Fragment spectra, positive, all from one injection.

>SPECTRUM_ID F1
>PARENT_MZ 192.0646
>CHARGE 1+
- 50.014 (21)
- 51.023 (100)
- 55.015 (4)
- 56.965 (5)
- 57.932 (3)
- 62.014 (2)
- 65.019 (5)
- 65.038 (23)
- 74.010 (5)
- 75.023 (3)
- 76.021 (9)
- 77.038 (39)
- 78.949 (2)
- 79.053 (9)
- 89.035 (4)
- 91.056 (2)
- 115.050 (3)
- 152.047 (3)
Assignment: Composition C10H10NO3+; not identified further. (p = 1.00). tR 65 s.
Fragment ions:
  51.023 C4H3+ (loss of C6H7NO3)
  65.038 C5H5+ (loss of C5H5NO3)
  77.038 C6H5+ (loss of C4H5NO3)
  79.053 C6H7+ (loss of C4H3NO3)

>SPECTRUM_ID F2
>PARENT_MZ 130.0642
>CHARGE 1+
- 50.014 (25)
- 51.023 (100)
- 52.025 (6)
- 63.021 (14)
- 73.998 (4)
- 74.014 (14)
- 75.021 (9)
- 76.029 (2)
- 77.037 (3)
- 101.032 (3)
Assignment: [M+H]+ of Quinoline (C9H7N); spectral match. c1ccc2ncccc2c1. Compound class: Organoheterocyclic compounds > Quinolines and derivatives. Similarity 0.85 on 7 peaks. tR 75 s.
Fragment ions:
  51.023 C4H3+ (loss of C5H5N)
  63.021 C5H3+ (loss of C4H5N)
  77.037 C6H5+ phenyl

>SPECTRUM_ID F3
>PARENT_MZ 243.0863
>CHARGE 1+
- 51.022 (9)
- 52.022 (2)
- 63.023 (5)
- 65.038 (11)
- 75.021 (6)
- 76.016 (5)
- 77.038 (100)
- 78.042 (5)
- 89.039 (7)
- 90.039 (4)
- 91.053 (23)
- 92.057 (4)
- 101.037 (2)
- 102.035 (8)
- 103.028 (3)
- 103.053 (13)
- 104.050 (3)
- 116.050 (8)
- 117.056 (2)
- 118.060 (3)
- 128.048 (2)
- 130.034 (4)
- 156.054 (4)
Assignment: [M+H]+ of C12H10N4O2. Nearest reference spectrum lumichrome, c1(C)cc2nc3nc(O)nc(O)c3nc2cc1C; the fit is partial, so an isomer is as likely. Belongs to Organoheterocyclic compounds > Pteridines and derivatives. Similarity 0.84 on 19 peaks. tR 81 s.
Fragment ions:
  51.022 C4H3+ (loss of C8H8N4O2)
  63.023 C5H3+ (loss of C7H8N4O2)
  65.038 C5H5+ (loss of C7H6N4O2)
  77.038 C6H5+ (loss of C6H6N4O2)
  89.039 C7H5+ (loss of C5H6N4O2)
  91.053 C7H7+ (loss of C5H4N4O2)
  101.037 C8H5+ (loss of C4H6N4O2)
  103.053 C8H7+ (loss of C4H4N4O2)
  104.050 C7H6N+ (loss of C5H5N3O2)
  116.050 C8H6N+ (loss of C4H5N3O2)
  128.048 C9H6N+ (loss of C3H5N3O2)
  156.054 C9H6N3+ (loss of C3H5NO2)

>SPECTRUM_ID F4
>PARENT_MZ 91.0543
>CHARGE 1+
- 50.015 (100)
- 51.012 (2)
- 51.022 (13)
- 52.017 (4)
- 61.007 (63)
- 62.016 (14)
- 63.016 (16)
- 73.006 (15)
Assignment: Best ion formula, uncertain: C7H7+. (p = 0.83). tR 90 s.
Fragment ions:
  51.022 C4H3+ (loss of C3H4)

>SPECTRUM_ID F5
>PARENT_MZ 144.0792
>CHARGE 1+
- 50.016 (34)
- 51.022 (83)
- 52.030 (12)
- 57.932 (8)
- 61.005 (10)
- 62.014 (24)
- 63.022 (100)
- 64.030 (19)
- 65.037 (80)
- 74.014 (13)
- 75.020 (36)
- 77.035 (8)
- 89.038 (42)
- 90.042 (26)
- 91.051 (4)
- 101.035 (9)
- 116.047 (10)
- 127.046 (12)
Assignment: Composition C10H10N+; not identified further. Class: Quinolines and derivatives. (p = 1.00). tR 90 s.
Fragment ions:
  51.022 C4H3+ (loss of C6H7N)
  63.022 C5H3+ (loss of C5H7N)
  65.037 C5H5+ (loss of C5H5N)
  89.038 C7H5+ (loss of C3H5N)

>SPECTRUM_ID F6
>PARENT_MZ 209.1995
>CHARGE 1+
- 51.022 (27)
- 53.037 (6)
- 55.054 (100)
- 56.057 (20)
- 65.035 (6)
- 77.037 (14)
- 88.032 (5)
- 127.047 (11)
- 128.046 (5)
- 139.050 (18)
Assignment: Composition C13H25N2+; not identified further. (p = 0.98). tR 95 s.
Fragment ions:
  51.022 C4H3+ (loss of C9H22N2)
  53.037 C4H5+ (loss of C9H20N2)
  55.054 C4H7+ (loss of C9H18N2)
  77.037 C6H5+ (loss of C7H20N2)
Structure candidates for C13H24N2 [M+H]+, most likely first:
  0.14 N,N'-dicyclohexylmethanimidamide, C(=NC1CCCCC1)NC1CCCCC1
  0.86 something else

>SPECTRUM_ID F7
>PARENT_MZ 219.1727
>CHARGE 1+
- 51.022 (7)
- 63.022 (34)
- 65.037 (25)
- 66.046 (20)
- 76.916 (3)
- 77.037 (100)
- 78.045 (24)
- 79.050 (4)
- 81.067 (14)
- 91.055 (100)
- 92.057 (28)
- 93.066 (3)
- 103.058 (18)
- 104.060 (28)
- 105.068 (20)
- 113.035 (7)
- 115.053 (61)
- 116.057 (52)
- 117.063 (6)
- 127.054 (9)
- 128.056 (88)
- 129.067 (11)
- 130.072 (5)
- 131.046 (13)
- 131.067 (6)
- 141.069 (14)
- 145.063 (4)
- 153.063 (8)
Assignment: Composition C15H23O+; not identified further. (p = 0.99). tR 109 s.
Fragment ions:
  51.022 C4H3+ (loss of C11H20O)
  63.022 C5H3+ (loss of C10H20O)
  65.037 C5H5+ (loss of C10H18O)
  77.037 C6H5+ (loss of C9H18O)
  91.055 C7H7+ (loss of C8H16O)
  115.053 C9H7+ (loss of C6H16O)

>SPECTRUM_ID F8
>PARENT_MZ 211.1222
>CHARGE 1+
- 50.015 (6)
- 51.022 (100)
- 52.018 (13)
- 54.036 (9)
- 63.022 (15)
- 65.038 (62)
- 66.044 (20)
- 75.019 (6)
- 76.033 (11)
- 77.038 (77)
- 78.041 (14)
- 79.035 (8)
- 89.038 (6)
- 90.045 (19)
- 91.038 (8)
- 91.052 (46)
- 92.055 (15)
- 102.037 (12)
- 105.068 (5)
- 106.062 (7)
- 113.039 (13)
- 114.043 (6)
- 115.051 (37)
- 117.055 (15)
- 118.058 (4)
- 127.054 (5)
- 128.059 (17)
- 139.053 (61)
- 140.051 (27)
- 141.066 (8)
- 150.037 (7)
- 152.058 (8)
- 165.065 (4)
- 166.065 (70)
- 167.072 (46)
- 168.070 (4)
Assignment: C14H15N2+; most likely C14H14N2 as [M+H]+. No structure assigned. (p = 0.88). tR 115 s.
Fragment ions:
  51.022 C4H3+ (loss of C10H12N2)
  52.018 C3H2N+ (loss of C11H13N)
  63.022 C5H3+ (loss of C9H12N2)
  65.038 C5H5+ (loss of C9H10N2)
  77.038 C6H5+ (loss of C8H10N2)
  89.038 C7H5+ (loss of C7H10N2)
  105.068 C8H9+ (loss of C6H6N2)
  113.039 C9H5+ (loss of C5H10N2)
  127.054 C10H7+ (loss of C4H8N2)
  139.053 C11H7+ (loss of C3H8N2)
  140.051 C10H6N+ (loss of C4H9N)
  166.065 C12H8N+ (loss of C2H7N)
Structure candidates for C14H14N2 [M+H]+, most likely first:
  0.07 N,N-diphenylaziridin-1-amine, c1ccc(N(c2ccccc2)N2CC2)cc1
  0.05 2-ethenyl-1,1-diphenylhydrazine, C=CNN(c1ccccc1)c1ccccc1
  0.88 something else

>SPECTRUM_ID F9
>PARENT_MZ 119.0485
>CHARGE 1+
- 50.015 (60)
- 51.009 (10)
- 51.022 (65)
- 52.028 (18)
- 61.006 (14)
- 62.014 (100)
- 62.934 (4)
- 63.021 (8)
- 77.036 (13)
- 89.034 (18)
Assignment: Composition C8H7O+; not identified further. (p = 1.00). tR 137 s.
Fragment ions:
  51.022 C4H3+ (loss of C4H4O)
  63.021 C5H3+ (loss of C3H4O)

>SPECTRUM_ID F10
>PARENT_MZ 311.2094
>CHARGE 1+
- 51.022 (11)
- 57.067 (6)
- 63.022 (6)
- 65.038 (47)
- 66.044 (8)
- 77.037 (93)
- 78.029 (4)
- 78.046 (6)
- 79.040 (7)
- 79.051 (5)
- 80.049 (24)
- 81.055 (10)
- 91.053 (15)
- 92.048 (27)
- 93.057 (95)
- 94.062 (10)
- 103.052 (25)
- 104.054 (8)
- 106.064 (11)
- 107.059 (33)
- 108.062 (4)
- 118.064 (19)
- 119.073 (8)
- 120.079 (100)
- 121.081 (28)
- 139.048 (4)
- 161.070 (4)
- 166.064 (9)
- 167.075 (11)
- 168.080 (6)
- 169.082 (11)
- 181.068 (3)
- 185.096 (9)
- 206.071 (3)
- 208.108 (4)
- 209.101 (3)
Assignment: Composition C20H27N2O+; not identified further. (p = 0.97). tR 139 s.
Fragment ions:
  51.022 C4H3+
  63.022 C5H3+
  65.038 C5H5+
  77.037 C6H5+
  80.049 C5H6N+
  91.053 C7H7+
  92.048 C6H6N+
  106.064 C7H8N+
  107.059 C6H7N2+
  118.064 C8H8N+ (loss of C12H19NO)
  120.079 C8H10N+ (loss of C12H17NO)
  166.064 C12H8N+ (loss of C8H19NO)
  168.080 C12H10N+ (loss of C8H17NO)
  185.096 C13H13O+ (loss of C7H14N2)

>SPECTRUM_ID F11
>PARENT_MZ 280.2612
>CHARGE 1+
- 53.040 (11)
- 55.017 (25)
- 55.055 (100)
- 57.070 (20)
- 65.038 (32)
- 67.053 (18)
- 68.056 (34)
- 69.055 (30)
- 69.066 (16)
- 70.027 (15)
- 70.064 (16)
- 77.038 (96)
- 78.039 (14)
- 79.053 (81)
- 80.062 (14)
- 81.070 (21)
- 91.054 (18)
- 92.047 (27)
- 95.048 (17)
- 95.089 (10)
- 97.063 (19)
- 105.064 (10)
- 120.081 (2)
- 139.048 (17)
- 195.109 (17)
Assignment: C18H34NO+; most likely C18H33NO as [M+H]+. No structure assigned. (p = 0.91). tR 147 s.
Fragment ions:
  53.040 C4H5+
  55.017 C3H3O+
  55.055 C4H7+
  57.070 C4H9+
  65.038 C5H5+
  67.053 C5H7+
  70.064 C4H8N+
  77.038 C6H5+
  79.053 C6H7+
  81.070 C6H9+ (loss of C12H25NO)
  91.054 C7H7+ (loss of C11H27NO)
  95.048 C6H7O+ (loss of C12H27N)
  97.063 C6H9O+ (loss of C12H25N)

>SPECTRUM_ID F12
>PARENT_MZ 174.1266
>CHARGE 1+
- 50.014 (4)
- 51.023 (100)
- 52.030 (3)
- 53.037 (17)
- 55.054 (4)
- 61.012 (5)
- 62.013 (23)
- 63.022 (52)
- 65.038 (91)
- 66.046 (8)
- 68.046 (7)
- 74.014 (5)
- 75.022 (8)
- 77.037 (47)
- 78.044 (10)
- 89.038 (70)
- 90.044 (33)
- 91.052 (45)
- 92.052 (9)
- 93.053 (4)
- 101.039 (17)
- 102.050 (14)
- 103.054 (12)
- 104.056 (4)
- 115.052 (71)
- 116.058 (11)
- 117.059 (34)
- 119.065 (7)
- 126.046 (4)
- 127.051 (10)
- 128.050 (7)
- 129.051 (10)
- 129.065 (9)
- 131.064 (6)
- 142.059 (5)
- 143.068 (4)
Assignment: Composition C12H16N+; not identified further. (p = 1.00). tR 152 s.
Fragment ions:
  51.023 C4H3+ (loss of C8H13N)
  53.037 C4H5+ (loss of C8H11N)
  55.054 C4H7+ (loss of C8H9N)
  63.022 C5H3+ (loss of C7H13N)
  65.038 C5H5+ (loss of C7H11N)
  77.037 C6H5+ (loss of C6H11N)
  89.038 C7H5+ (loss of C5H11N)
  101.039 C8H5+ (loss of C4H11N)
  103.054 C8H7+ (loss of C4H9N)
  115.052 C9H7+ (loss of C3H9N)

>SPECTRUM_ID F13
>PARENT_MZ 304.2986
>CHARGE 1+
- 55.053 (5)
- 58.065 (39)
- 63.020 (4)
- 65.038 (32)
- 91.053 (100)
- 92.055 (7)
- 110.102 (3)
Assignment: Benzododecinium, CCCCCCCCCCCC[N+](C)(C)Cc1ccccc1 or a close isomer (C21H38N, [M]+). Class: Benzene and substituted derivatives. (p = 0.90). tR 158 s.
Fragment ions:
  55.053 C4H7+
  58.065 C3H8N+
  65.038 C5H5+
  91.053 C7H7+
Structure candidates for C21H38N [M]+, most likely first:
  0.90 Benzododecinium, CCCCCCCCCCCC[N+](C)(C)Cc1ccccc1
  0.10 something else

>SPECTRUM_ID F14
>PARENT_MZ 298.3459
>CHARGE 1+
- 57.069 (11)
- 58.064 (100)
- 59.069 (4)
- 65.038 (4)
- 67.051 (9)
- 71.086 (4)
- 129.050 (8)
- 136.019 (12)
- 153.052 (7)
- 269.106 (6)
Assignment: Composition C20H44N+; not identified further. Class: Organonitrogen compounds. (p = 0.98). tR 171 s.
Fragment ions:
  57.069 C4H9+
  58.064 C3H8N+
  71.086 C5H11+

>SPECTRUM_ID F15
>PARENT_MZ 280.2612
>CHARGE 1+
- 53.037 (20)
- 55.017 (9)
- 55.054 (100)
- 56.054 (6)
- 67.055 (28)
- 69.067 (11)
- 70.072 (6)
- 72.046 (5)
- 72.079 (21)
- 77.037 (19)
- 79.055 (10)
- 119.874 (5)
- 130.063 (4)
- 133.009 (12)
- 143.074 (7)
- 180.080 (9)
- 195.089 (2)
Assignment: Composition C18H34NO+; not identified further. (p = 1.00). tR 173 s.
Fragment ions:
  53.037 C4H5+
  55.017 C3H3O+
  55.054 C4H7+
  67.055 C5H7+
  77.037 C6H5+
  79.055 C6H7+

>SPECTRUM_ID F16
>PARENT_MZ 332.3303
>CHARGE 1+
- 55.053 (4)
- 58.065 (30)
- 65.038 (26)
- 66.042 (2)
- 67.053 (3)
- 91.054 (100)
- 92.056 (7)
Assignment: Benzyl-dimethyl-tetradecylammonium, CCCCCCCCCCCCCC[N+](C)(C)Cc1ccccc1 or a close isomer (C23H42N, [M]+). Class: Benzene and substituted derivatives. (p = 0.93). tR 175 s.
Fragment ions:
  58.065 C3H8N+
  65.038 C5H5+
  91.054 C7H7+
Structure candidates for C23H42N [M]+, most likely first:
  0.93 Benzyl-dimethyl-tetradecylammonium, CCCCCCCCCCCCCC[N+](C)(C)Cc1ccccc1
  0.07 something else

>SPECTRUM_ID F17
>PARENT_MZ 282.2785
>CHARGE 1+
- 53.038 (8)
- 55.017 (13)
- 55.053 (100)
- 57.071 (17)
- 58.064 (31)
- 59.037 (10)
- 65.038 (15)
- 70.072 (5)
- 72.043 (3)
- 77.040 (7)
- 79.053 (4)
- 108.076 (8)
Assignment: Composition C18H36NO+; not identified further. Possibly formed in the source. (p = 1.00). tR 183 s.
Fragment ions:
  53.038 C4H5+
  55.017 C3H3O+
  55.053 C4H7+
  57.071 C4H9+
  58.064 C3H8N+
  65.038 C5H5+
  79.053 C6H7+

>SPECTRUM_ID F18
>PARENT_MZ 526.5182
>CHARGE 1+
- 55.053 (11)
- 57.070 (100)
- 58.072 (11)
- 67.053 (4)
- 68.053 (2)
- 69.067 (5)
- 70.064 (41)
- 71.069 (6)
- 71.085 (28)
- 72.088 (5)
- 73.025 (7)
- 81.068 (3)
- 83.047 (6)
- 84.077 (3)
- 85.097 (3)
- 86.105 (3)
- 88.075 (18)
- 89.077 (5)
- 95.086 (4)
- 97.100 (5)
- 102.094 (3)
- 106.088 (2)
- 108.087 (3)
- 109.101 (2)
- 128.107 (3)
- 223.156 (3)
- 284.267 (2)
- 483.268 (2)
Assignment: Composition C33H68NO3+; not identified further. (p = 0.96). tR 184 s.
Fragment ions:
  55.053 C4H7+
  57.070 C4H9+
  71.085 C5H11+
  97.100 C7H13+

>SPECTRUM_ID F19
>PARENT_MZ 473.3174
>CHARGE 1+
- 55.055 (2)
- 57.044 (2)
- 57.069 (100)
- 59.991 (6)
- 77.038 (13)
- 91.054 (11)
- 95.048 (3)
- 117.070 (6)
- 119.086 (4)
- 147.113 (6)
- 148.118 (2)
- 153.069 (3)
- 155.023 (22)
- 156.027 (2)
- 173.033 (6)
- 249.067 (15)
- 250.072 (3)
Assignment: Composition C29H46O3P+; not identified further. Class: Benzene and substituted derivatives. (p = 0.98). tR 189 s.
Fragment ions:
  57.069 C4H9+
  77.038 C6H5+
  91.054 C7H7+
  117.070 C9H9+

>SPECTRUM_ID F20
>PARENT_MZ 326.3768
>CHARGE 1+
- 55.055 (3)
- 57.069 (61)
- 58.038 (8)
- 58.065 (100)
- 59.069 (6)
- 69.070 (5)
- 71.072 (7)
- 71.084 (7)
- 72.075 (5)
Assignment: Composition C22H48N+; not identified further. Class: Organonitrogen compounds. (p = 1.00). tR 192 s.
Fragment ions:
  57.069 C4H9+
  58.065 C3H8N+
  69.070 C5H9+
  71.084 C5H11+

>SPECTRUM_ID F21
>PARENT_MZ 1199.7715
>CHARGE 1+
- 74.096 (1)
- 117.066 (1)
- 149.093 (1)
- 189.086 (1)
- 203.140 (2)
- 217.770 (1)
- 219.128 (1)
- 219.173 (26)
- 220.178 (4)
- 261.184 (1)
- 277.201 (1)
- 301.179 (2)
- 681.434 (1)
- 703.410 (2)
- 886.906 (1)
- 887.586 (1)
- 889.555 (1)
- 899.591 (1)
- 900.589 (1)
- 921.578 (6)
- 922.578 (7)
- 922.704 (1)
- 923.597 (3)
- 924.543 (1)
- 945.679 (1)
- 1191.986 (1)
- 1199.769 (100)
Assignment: C73H108O12, seen as [M+Na]+; assigned to Antioxidant 1010, CC(C)(C)c1cc(CCC(=O)OCC(COC(=O)CCc2cc(C(C)(C)C)c(O)c(C(C)(C)C)c2)(COC(=O)CCc2cc(C(C)(C)C)c(O)c(C(C)(C)C)c2)COC(=O)CCc2cc(C(C)(C)C)c(O)c(C(C)(C)C)c2)cc(C(C)(C)C)c1O. (p = 0.90). tR 206 s.
Fragment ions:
  203.140 C12H20NaO+
  277.201 C14H29O5+
  1199.769 C73H108NaO12+ (precursor)
Structure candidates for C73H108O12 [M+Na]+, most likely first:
  0.90 Antioxidant 1010, CC(C)(C)c1cc(CCC(=O)OCC(COC(=O)CCc2cc(C(C)(C)C)c(O)c(C(C)(C)C)c2)(COC(=O)CCc2cc(C(C)(C)C)c(O)c(C(C)(C)C)c2)COC(=O)CCc2cc(C(C)(C)C)c(O)c(C(C)(C)C)c2)cc(C(C)(C)C)c1O
  0.10 something else

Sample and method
Source: Antarctic bacteria
Mass spectrometer: Agilent QTOF
Sample: medium: ISP4
Title: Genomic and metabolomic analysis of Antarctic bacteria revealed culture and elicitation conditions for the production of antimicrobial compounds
Tags: Metabolome, Antarctic, Bacteria
